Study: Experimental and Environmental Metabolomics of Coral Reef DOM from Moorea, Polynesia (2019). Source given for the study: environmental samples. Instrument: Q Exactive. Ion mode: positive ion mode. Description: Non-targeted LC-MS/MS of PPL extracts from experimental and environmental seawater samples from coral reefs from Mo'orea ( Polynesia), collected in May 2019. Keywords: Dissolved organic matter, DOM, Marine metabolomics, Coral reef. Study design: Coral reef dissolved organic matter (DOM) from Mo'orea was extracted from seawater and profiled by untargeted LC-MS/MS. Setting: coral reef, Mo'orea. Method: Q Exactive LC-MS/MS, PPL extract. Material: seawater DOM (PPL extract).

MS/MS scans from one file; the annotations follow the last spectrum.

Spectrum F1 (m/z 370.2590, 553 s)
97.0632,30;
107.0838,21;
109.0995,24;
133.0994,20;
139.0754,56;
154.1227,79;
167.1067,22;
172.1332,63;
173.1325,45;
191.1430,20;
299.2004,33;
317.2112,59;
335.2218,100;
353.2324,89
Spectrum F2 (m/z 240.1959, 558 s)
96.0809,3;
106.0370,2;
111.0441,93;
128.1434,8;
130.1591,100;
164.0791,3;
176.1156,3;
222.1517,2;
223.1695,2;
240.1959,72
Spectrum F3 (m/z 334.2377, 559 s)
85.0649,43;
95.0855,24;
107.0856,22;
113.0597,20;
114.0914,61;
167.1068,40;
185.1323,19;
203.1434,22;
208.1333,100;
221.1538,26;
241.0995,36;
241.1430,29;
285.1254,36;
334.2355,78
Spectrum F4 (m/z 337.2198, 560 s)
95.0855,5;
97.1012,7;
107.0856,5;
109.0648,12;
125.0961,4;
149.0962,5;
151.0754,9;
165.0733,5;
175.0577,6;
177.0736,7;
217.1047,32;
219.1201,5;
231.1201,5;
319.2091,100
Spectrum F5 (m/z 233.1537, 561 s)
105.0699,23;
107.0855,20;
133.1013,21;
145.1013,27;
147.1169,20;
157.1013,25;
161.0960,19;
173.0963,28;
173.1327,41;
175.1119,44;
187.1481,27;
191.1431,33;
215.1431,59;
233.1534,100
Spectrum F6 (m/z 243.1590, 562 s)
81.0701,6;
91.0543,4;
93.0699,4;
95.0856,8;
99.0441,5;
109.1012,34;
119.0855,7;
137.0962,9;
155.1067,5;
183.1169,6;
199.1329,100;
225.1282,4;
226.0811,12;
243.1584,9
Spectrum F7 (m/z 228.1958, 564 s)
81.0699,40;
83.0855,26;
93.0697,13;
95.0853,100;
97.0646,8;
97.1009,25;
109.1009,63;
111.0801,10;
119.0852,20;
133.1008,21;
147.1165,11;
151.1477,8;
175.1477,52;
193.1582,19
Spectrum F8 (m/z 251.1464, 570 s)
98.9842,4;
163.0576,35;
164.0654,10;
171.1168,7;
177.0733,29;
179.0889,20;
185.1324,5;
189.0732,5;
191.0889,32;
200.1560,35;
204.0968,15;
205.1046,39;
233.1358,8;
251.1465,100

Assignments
F1 (370.2590): The ion is C20H36NO5+.
F2 (240.1959): Main product ions: 130.1591 C8H20N+, 111.0441 C6H7O2+. C14H26NO2+; most likely C14H25NO2 as [M+H]+. No structure assigned. Estimated probability 0.91.
Candidates for C14H25NO2 [M+H]+, with the chance of each: [5-[(octylamino)methyl]furan-2-yl]methanol, CCCCCCCCNCc1ccc(CO)o1, p=0.45 | [5-[(dibutylamino)methyl]furan-2-yl]methanol, CCCCN(CCCC)Cc1ccc(CO)o1, p=0.24 | [5-[[bis(2-methylpropyl)amino]methyl]furan-2-yl]methanol, CC(C)CN(Cc1ccc(CO)o1)CC(C)C, p=0.04 | not listed, p=0.27
F3 (334.2377): No confident match or formula.
F4 (337.2198): Tentative composition C20H33O2S+.
F5 (233.1537): The ion is C15H21O2+.
F6 (243.1590): The ion is C13H23O4+.
Candidates for C13H22O4 [M+H]+, with the chance of each: ethenyl 8-(1,3-dioxolan-2-yl)octanoate, C=COC(=O)CCCCCCCC1OCCO1, p=0.26 | C=COCCOC(=O)CCCCCCCC=O (in silico), p=0.07 | O=C1CCCCCCC=COCCOCCO1 (in silico), p=0.04 | not listed, p=0.63
F7 (228.1958): The ion is C13H26NO2+. Likely class: Fatty Acyls.
F8 (251.1464): Tentative composition C15H23OS+.
